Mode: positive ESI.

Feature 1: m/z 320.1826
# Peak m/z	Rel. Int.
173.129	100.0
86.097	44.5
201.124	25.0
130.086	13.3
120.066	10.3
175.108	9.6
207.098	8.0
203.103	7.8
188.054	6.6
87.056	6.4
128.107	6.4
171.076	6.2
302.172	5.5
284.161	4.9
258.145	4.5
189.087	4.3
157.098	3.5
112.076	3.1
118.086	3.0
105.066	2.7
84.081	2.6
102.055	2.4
C13H26N3O6+; most likely C13H25N3O6 as [M+H]+. No structure assigned. Confidence 0.97. RT = 49 s.
Assigned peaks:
  86.097: C5H12N+
  87.056: C3H7N2O+
  120.066: C4H10NO3+
  128.107: C7H14NO+
  130.086: C6H12NO2+
  171.076: C7H11N2O3+
  173.129: C8H17N2O2+
  175.108: C7H15N2O3+
  189.087: C7H13N2O4+
  201.124: C9H17N2O3+
  203.103: C8H15N2O4+
  207.098: C7H15N2O5+
  258.145: C11H20N3O4+ (loss of C2H6O2)
  284.161: C13H22N3O4+ (loss of 2 H2O)
  302.172: C13H24N3O5+ (loss of H2O)

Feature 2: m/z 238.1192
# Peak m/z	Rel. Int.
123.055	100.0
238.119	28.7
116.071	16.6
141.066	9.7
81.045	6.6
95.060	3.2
C11H16N3O3+; most likely C11H15N3O3 as [M+H]+. No structure assigned. Class: Carboxylic acids and derivatives. Confidence 0.99. RT = 43 s.
Possible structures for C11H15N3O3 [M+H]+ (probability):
  O=C(O)C1CCCN1C(=O)CCc1c[nH]cn1 (in silico): 0.21
  something else: 0.79
Assigned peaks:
  81.045: C4H5N2+
  116.071: C5H10NO2+
  123.055: C6H7N2O+
  141.066: C6H9N2O2+ (loss of C5H7NO)
  238.119: precursor

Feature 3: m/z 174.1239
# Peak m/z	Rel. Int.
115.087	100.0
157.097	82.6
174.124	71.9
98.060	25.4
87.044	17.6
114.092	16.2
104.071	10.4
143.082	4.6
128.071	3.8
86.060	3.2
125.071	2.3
C7H16N3O2+; most likely C7H15N3O2 as [M+H]+. No structure assigned. Class: Carboxylic acids and derivatives. Confidence 0.75. RT = 43 s.
Possible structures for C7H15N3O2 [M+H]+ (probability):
  CN=C(NC)NCCCC(=O)O (in silico): 0.20
  something else: 0.80
Assigned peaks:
  87.044: C4H7O2+ (loss of C3H9N3)
  98.060: C5H8NO+ (loss of C2H8N2O)
  104.071: C4H10NO2+ (loss of C3H6N2)
  114.092: C6H12NO+ (loss of CH4N2O)
  115.087: C5H11N2O+ (loss of C2H5NO)
  143.082: C6H11N2O2+ (loss of CH5N)
  157.097: C7H13N2O2+ (loss of NH3)
  174.124: precursor

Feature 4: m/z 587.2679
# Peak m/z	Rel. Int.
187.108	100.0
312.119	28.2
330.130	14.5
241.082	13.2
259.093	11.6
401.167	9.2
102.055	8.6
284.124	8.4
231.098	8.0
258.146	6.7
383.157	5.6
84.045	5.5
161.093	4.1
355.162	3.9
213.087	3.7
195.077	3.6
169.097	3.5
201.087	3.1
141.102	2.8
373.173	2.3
C24H39N6O11+; most likely C24H38N6O11 as [M+H]+. No structure assigned. Class: Polypeptides. Confidence 0.93. RT = 48 s.
Possible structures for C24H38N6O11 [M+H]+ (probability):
  CC(NC(=O)C1CCCN1C(=O)C(C)NC(=O)C(C)NC(=O)C(CCC(=O)O)NC(=O)C(N)CCC(=O)O)C(=O)O (in silico): 0.20
  something else: 0.80
Assigned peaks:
  84.045: C4H6NO+
  102.055: C4H8NO2+
  161.093: C6H13N2O3+
  187.108: C8H15N2O3+
  231.098: C9H15N2O5+
  241.082: C10H13N2O5+
  258.146: C11H20N3O4+
  284.124: C12H18N3O5+
  312.119: C13H18N3O6+
  330.130: C13H20N3O7+
  401.167: C16H25N4O8+

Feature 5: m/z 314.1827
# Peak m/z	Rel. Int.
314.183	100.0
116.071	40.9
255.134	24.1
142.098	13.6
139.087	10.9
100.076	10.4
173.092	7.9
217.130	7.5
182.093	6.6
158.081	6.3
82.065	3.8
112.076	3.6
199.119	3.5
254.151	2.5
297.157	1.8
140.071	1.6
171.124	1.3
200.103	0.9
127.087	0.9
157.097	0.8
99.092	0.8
C13H24N5O4+; most likely C13H23N5O4 as [M+H]+. No structure assigned. Class: Carboxylic acids and derivatives. Confidence 0.99. RT = 54 s.
Possible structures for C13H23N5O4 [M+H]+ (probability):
  NC(N)=NCCCCC(=O)NCC(=O)N1CCCC1C(=O)O (in silico): 0.20
  something else: 0.80
Assigned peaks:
  82.065: C5H8N+
  100.076: C5H10NO+
  112.076: C6H10NO+
  116.071: C5H10NO2+
  139.087: C7H11N2O+
  142.098: C6H12N3O+
  158.081: C7H12NO3+
  173.092: C7H13N2O3+
  182.093: C8H12N3O2+
  199.119: C8H15N4O2+
  217.130: C8H17N4O3+ (loss of C5H7NO)
  254.151: C12H20N3O3+ (loss of CH4N2O)
  255.134: C12H19N2O4+ (loss of CH5N3)
  297.157: C13H21N4O4+ (loss of NH3)
  314.183: precursor

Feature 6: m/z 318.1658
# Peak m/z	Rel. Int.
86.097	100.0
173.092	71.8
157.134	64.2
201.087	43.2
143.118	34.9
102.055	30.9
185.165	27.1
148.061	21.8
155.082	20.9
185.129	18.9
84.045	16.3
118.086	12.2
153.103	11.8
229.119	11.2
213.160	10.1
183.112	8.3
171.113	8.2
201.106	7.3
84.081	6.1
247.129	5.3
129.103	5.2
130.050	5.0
C13H24N3O6+; most likely C13H23N3O6 as [M+H]+. No structure assigned. Confidence 0.98. RT = 51 s.
Possible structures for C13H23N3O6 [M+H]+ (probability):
  Ala-Glu-Val, CC(N)C(=O)NC(CCC(=O)O)C(=O)NC(C(=O)O)C(C)C: 0.32
  something else: 0.68
Assigned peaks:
  84.045: C4H6NO+
  84.081: C5H10N+
  86.097: C5H12N+
  102.055: C4H8NO2+
  118.086: C5H12NO2+
  129.103: C6H13N2O+
  130.050: C5H8NO3+
  143.118: C7H15N2O+
  148.061: C5H10NO4+
  153.103: C8H13N2O+
  155.082: C7H11N2O2+
  157.134: C8H17N2O+
  171.113: C8H15N2O2+
  173.092: C7H13N2O3+
  183.112: C9H15N2O2+
  185.129: C9H17N2O2+
  185.165: C10H21N2O+
  201.087: C8H13N2O4+
  213.160: C11H21N2O2+
  229.119: C10H17N2O4+ (loss of C3H7NO2)
  247.129: C10H19N2O5+ (loss of C3H5NO)

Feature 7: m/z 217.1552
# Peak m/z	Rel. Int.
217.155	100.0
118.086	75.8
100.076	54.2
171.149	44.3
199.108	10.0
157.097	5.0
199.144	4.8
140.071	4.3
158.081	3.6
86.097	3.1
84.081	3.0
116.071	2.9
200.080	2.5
Composition C10H21N2O3+; not identified further. Class: Carboxylic acids and derivatives. Confidence 1.00. RT = 47 s.
Assigned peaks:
  86.097: C5H12N+
  100.076: C5H10NO+
  118.086: C5H12NO2+ (loss of C5H9NO)
  140.071: C7H10NO2+ (loss of C3H11NO)
  157.097: C7H13N2O2+ (loss of C3H8O)
  158.081: C7H12NO3+ (loss of C3H9N)
  171.149: C9H19N2O+ (loss of CH2O2)
  199.144: C10H19N2O2+ (loss of H2O)
  217.155: precursor

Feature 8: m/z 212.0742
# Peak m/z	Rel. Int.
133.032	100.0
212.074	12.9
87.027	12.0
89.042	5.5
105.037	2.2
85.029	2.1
C10H14NO2S+; most likely C10H14NO2S as [M]+. No structure assigned. Confidence 0.88. RT = 51 s.
Possible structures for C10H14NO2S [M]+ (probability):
  CSCCC(C(=O)O)[n+]1ccccc1 (in silico): 0.23
  something else: 0.77
Assigned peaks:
  87.027: C4H7S+
  89.042: C4H9S+
  133.032: C5H9O2S+ (loss of C5H5N)
  212.074: precursor

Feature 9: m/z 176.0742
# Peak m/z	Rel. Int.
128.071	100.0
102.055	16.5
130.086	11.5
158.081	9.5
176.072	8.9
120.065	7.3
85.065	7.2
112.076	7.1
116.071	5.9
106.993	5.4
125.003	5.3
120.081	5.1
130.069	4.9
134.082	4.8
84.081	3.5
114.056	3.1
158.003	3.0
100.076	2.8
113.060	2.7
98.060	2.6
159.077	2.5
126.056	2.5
Composition C7H14NO2S+; not identified further. Possibly formed in the source. Confidence 0.96. RT = 44 s.
Assigned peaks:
  85.065: C5H9O+ (loss of C2H5NOS)
  102.055: C4H8NO2+ (loss of C3H6S)
  112.076: C6H10NO+ (loss of CH4OS)
  116.071: C5H10NO2+ (loss of C2H4S)
  128.071: C6H10NO2+ (loss of CH4S)
  130.069: C6H12NS+ (loss of CH2O2)
  130.086: C6H12NO2+ (loss of CH2S)

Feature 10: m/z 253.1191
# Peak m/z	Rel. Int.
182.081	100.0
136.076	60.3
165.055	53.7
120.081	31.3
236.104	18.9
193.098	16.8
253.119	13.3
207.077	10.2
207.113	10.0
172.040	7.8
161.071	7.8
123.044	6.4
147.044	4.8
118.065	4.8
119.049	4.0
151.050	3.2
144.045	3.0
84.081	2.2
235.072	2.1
C12H17N2O4+; most likely C12H16N2O4 as [M+H]+. No structure assigned. Confidence 0.96. RT = 49 s.
Possible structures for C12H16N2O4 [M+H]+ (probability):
  CC(N)C(=O)NC(Cc1ccc(O)cc1)C(=O)O: 0.50
  CNCC(=O)NC(Cc1ccc(O)cc1)C(=O)O: 0.03
  something else: 0.47
Assigned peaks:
  118.065: C8H8N+
  120.081: C8H10N+
  123.044: C7H7O2+
  136.076: C8H10NO+
  147.044: C9H7O2+
  161.071: C9H9N2O+ (loss of C3H8O3)
  165.055: C9H9O3+ (loss of C3H8N2O)
  172.040: C10H6NO2+ (loss of C2H11NO2)
  182.081: C9H12NO3+ (loss of C3H5NO)
  193.098: C10H13N2O2+ (loss of C2H4O2)
  207.077: C10H11N2O3+ (loss of C2H6O)
  207.113: C11H15N2O2+ (loss of CH2O2)
  253.119: precursor

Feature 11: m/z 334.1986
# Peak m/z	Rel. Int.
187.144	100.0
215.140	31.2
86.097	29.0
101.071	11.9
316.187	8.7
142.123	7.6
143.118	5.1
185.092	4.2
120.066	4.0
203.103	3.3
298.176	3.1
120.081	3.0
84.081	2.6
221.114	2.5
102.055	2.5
C14H28N3O6+; most likely C14H27N3O6 as [M+H]+. No structure assigned. Class: Polypeptides. Confidence 0.98. RT = 53 s.
Possible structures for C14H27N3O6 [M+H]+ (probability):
  Thr-Leu-Thr, CC(C)CC(NC(=O)C(N)C(C)O)C(=O)NC(C(=O)O)C(C)O: 0.19
  Thr-Ile-Thr, CCC(C)C(NC(=O)C(N)C(C)O)C(=O)NC(C(=O)O)C(C)O: 0.11
  something else: 0.70
Assigned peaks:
  86.097: C5H12N+
  101.071: C4H9N2O+
  142.123: C8H16NO+
  143.118: C7H15N2O+
  185.092: C8H13N2O3+
  187.144: C9H19N2O2+
  215.140: C10H19N2O3+
  316.187: C14H26N3O5+ (loss of H2O)

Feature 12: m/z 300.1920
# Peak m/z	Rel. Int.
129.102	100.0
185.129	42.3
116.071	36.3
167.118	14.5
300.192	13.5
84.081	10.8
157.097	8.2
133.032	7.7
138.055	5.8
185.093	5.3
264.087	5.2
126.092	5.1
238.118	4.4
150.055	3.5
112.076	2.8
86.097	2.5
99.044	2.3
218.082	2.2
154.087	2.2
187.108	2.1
C14H26N3O4+; most likely C14H25N3O4 as [M+H]+. No structure assigned. Class: Carboxylic acids and derivatives. Confidence 0.77. RT = 54 s.
Assigned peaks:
  84.081: C5H10N+
  116.071: C5H10NO2+
  126.092: C7H12NO+
  129.102: C6H13N2O+
  138.055: C7H8NO2+
  157.097: C7H13N2O2+
  167.118: C9H15N2O+
  185.093: C8H13N2O3+
  185.129: C9H17N2O2+
  238.118: C11H16N3O3+ (loss of C3H10O)
  300.192: precursor

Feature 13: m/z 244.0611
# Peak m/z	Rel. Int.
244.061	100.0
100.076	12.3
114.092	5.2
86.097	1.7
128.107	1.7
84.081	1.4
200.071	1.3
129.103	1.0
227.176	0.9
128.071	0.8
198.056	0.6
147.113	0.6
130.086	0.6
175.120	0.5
C8H15NNaO4S+; most likely C8H15NO4S as [M+Na]+. No structure assigned. Class: Carboxylic acids and derivatives. This ion alone may not settle the call. Confidence 0.92. RT = 42 s.
Assigned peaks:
  84.081: C5H10N+
  86.097: C5H12N+
  100.076: C5H10NO+
  114.092: C6H12NO+
  128.071: C6H10NO2+
  128.107: C7H14NO+
  130.086: C6H12NO2+
  198.056: C7H13NNaO2S+ (loss of CH2O2)
  200.071: C7H15NNaO2S+ (loss of CO2)
  244.061: precursor

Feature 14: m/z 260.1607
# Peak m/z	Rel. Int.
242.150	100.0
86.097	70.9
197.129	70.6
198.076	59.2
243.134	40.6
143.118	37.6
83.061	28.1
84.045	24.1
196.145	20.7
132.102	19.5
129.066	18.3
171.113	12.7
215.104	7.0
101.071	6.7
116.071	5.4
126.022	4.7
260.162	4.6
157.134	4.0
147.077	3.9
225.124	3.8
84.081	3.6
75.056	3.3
C11H22N3O4+; most likely C11H21N3O4 as [M+H]+. No structure assigned. Class: Carboxylic acids and derivatives. Confidence 0.97. RT = 55 s.
Possible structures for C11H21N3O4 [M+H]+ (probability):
  Gln-Ile, CCC(C)C(NC(=O)C(N)CCC(N)=O)C(=O)O: 0.10
  Gln-Leu, CC(C)CC(NC(=O)C(N)CCC(N)=O)C(=O)O: 0.06
  something else: 0.84
Assigned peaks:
  83.061: C4H7N2+
  84.045: C4H6NO+
  86.097: C5H12N+
  101.071: C4H9N2O+
  116.071: C5H10NO2+
  129.066: C5H9N2O2+
  132.102: C6H14NO2+
  143.118: C7H15N2O+
  157.134: C8H17N2O+
  171.113: C8H15N2O2+ (loss of C3H7NO2)
  196.145: C10H18N3O+ (loss of CH2O2 + H2O)
  197.129: C10H17N2O2+ (loss of CH5NO2)
  215.104: C9H15N2O4+ (loss of C2H7N)
  242.150: C11H20N3O3+ (loss of H2O)
  243.134: C11H19N2O4+ (loss of NH3)
  260.162: precursor

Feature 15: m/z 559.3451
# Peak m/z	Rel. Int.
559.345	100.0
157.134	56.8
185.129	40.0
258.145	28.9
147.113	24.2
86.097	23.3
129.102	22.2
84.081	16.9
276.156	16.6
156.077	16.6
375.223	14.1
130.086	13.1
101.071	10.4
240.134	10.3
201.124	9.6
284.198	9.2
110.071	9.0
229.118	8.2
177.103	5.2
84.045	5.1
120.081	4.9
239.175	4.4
C25H47N6O8+; most likely C25H46N6O8 as [M+H]+. No structure assigned. Class: Carboxylic acids and derivatives. Confidence 0.96. RT = 49 s.
Assigned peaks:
  84.045: C4H6NO+
  84.081: C5H10N+
  86.097: C5H12N+
  101.071: C4H9N2O+
  110.071: C5H8N3+
  120.081: C8H10N+
  129.102: C6H13N2O+
  130.086: C6H12NO2+
  147.113: C6H15N2O2+
  156.077: C6H10N3O2+
  157.134: C8H17N2O+
  177.103: C10H13N2O+
  185.129: C9H17N2O2+
  201.124: C9H17N2O3+
  229.118: C10H17N2O4+
  239.175: C13H23N2O2+
  240.134: C11H18N3O3+
  258.145: C11H20N3O4+
  276.156: C11H22N3O5+
  284.198: C14H26N3O3+
  375.223: C16H31N4O6+
  559.345: precursor

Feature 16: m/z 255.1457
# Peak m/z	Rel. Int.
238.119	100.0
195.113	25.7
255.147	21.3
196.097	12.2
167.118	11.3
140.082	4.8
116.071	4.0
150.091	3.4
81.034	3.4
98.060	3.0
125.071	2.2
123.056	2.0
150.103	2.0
C11H19N4O3+; most likely C11H18N4O3 as [M+H]+. No structure assigned. Confidence 0.75. RT = 52 s.
Possible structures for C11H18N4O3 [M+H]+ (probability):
  NC(=O)NCCCC1NC(=O)C2CCCN2C1=O (in silico): 0.22
  something else: 0.78
Assigned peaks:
  140.082: C6H10N3O+
  167.118: C9H15N2O+ (loss of C2H4N2O2)
  195.113: C10H15N2O2+ (loss of CH4N2O)
  196.097: C10H14NO3+ (loss of CH5N3)
  238.119: C11H16N3O3+ (loss of NH3)
  255.147: precursor

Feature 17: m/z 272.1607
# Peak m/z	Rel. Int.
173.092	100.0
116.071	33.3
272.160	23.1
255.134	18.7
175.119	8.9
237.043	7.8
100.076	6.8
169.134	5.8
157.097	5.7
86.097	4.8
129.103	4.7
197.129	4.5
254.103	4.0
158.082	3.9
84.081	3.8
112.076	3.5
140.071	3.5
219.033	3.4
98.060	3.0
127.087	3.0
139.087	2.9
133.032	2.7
C12H22N3O4+; most likely C12H21N3O4 as [M+H]+. No structure assigned. Class: Carboxylic acids and derivatives. Confidence 0.96. RT = 44 s.
Assigned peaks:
  86.097: C5H12N+
  100.076: C5H10NO+
  116.071: C5H10NO2+
  129.103: C6H13N2O+
  157.097: C7H13N2O2+
  169.134: C9H17N2O+
  173.092: C7H13N2O3+ (loss of C5H9NO)
  197.129: C10H17N2O2+ (loss of C2H5NO2)
  255.134: C12H19N2O4+ (loss of NH3)
  272.160: precursor

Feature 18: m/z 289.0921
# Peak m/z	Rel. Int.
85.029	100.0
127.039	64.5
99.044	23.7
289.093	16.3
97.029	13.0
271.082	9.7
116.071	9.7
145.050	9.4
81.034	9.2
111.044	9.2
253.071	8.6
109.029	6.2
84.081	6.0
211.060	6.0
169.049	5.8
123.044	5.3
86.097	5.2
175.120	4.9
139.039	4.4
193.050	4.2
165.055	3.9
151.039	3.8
Composition C12H17O8+; not identified further. Confidence 0.99. RT = 44 s.
Assigned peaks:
  81.034: C5H5O+
  85.029: C4H5O2+
  97.029: C5H5O2+
  99.044: C5H7O2+
  109.029: C6H5O2+
  111.044: C6H7O2+
  123.044: C7H7O2+
  127.039: C6H7O3+
  139.039: C7H7O3+
  145.050: C6H9O4+
  169.049: C8H9O4+
  193.050: C10H9O4+ (loss of C2H8O4)
  211.060: C10H11O5+ (loss of C2H6O3)
  253.071: C12H13O6+ (loss of 2 H2O)
  271.082: C12H15O7+ (loss of H2O)
  289.093: precursor

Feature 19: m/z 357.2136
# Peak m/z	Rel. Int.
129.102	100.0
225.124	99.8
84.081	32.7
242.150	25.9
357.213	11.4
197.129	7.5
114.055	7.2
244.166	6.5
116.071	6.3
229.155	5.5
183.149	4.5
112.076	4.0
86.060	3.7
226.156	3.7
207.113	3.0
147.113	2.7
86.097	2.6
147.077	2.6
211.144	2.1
C16H29N4O5+; most likely C16H28N4O5 as [M+H]+. No structure assigned. Class: Carboxylic acids and derivatives. Confidence 1.00. RT = 45 s.
Assigned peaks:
  84.081: C5H10N+
  112.076: C6H10NO+
  114.055: C5H8NO2+
  116.071: C5H10NO2+
  129.102: C6H13N2O+
  183.149: C10H19N2O+
  197.129: C10H17N2O2+
  225.124: C11H17N2O3+
  229.155: C11H21N2O3+
  242.150: C11H20N3O3+
  244.166: C11H22N3O3+
  357.213: precursor

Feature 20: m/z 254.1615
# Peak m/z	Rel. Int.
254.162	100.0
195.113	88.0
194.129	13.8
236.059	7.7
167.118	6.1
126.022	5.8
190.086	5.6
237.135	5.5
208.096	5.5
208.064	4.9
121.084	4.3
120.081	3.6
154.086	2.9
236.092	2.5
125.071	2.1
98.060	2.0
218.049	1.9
C11H20N5O2+; most likely C11H19N5O2 as [M+H]+. No structure assigned. Class: Carboxylic acids and derivatives. Confidence 0.99. RT = 45 s.
Possible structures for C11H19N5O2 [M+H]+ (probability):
  Verpacamide A, NC(N)=NCCCC1NC(=O)C2CCCN2C1=O: 0.40
  something else: 0.60
Assigned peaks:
  120.081: C8H10N+
  167.118: C9H15N2O+ (loss of C2H5N3O)
  194.129: C10H16N3O+ (loss of CH4N2O)
  195.113: C10H15N2O2+ (loss of CH5N3)
  237.135: C11H17N4O2+ (loss of NH3)
  254.162: precursor

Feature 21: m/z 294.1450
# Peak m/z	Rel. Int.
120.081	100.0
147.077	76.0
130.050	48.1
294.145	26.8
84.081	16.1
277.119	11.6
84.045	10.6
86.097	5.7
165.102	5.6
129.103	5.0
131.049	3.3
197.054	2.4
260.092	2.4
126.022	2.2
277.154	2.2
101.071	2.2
Neutral formula C14H19N3O4 ([M+H]+); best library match Phe-Gln, SMILES C(CCC(N)=O)(NC(=O)C(N)Cc1ccccc1)C(=O)O. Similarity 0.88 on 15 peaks. RT = 48 s.
Assigned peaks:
  84.045: C4H6NO+
  84.081: C5H10N+
  86.097: C5H12N+
  101.071: C4H9N2O+
  120.081: C8H10N+ phenylalanine immonium
  129.103: C6H13N2O+
  130.050: C5H8NO3+ (piece *C(CCC(N)=O)C(=O)O)
  131.049: C9H7O+
  147.077: C5H11N2O3+ (piece *NC(CCC(N)=O)C(=O)O)
  165.102: C9H13N2O+ (piece *NC(=O)C(N)Cc1ccccc1)
  277.119: C14H17N2O4+ (loss of NH3)
  294.145: precursor

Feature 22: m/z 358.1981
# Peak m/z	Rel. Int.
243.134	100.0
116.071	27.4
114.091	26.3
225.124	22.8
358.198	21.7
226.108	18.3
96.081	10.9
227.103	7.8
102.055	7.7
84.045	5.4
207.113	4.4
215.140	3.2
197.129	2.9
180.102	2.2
C16H28N3O6+; most likely C16H27N3O6 as [M+H]+. No structure assigned. Confidence 0.99. RT = 56 s.
Possible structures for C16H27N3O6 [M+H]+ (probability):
  NCCCCCC(=O)NC(CCC(=O)O)C(=O)N1CCCC1C(=O)O (in silico): 0.17
  something else: 0.83
Assigned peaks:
  84.045: C4H6NO+
  96.081: C6H10N+
  102.055: C4H8NO2+
  114.091: C6H12NO+
  116.071: C5H10NO2+
  207.113: C11H15N2O2+
  225.124: C11H17N2O3+
  226.108: C11H16NO4+
  227.103: C10H15N2O4+
  243.134: C11H19N2O4+
  358.198: precursor

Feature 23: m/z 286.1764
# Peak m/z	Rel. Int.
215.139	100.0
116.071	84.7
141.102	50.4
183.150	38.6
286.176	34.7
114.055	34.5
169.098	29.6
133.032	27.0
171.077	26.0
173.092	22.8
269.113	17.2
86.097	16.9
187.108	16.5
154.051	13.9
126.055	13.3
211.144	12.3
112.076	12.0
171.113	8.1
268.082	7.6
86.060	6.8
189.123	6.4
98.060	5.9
C13H24N3O4+; most likely C13H23N3O4 as [M+H]+. No structure assigned. Confidence 0.91. RT = 52 s.
Assigned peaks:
  86.060: C4H8NO+
  86.097: C5H12N+
  98.060: C5H8NO+
  112.076: C6H10NO+
  114.055: C5H8NO2+
  116.071: C5H10NO2+
  126.055: C6H8NO2+
  141.102: C7H13N2O+
  154.051: C7H8NO3+
  169.098: C8H13N2O2+
  171.077: C7H11N2O3+
  171.113: C8H15N2O2+
  173.092: C7H13N2O3+
  183.150: C10H19N2O+
  187.108: C8H15N2O3+ (loss of C5H9NO)
  189.123: C8H17N2O3+ (loss of C5H7NO)
  211.144: C11H19N2O2+ (loss of C2H5NO2)
  215.139: C10H19N2O3+ (loss of C3H5NO)
  286.176: precursor

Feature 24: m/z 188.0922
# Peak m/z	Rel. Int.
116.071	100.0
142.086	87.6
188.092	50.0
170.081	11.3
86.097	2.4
C8H14NO4+; most likely C8H13NO4 as [M+H]+. No structure assigned. Class: Carboxylic acids and derivatives. Confidence 0.92. RT = 52 s.
Assigned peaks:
  116.071: C5H10NO2+ (loss of C3H4O2)
  142.086: C7H12NO2+ (loss of CH2O2)
  170.081: C8H12NO3+ (loss of H2O)
  188.092: precursor

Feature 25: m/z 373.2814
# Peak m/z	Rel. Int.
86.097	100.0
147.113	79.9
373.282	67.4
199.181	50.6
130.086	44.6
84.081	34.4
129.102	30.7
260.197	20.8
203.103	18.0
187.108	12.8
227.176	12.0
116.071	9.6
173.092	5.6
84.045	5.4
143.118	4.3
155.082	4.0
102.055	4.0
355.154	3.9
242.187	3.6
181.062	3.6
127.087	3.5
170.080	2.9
Tentative: isoleucylisoleucyllysine (C18H36N4O4, [M+H]+), CCC(C)C(N)C(=O)NC(C(=O)NC(CCCCN)C(=O)O)C(C)CC, or a close isomer. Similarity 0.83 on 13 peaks. RT = 46 s.
Assigned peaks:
  84.045: C4H6NO+
  84.081: C5H10N+
  86.097: C5H12N+
  102.055: C4H8NO2+
  116.071: C5H10NO2+
  129.102: C6H13N2O+
  130.086: C6H12NO2+
  147.113: C6H15N2O2+
  199.181: C11H23N2O+
  227.176: C12H23N2O2+
  242.187: C12H24N3O2+
  260.197: C12H26N3O3+
  373.282: precursor

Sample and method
Organism: Mus musculus
Mass spectrometer: Q Exactive
Study design: Fecal metabolomics of mice in four groups combining bile salt hydrolase status (BSH+ or BSH-) with air or intermittent hypoxia exposure. The study asks how hypoxia and bile salt hydrolase activity change the fecal bile acid and metabolite profile.
Material: feces
Study: IHCair BSH mouse fecal QE
MassIVE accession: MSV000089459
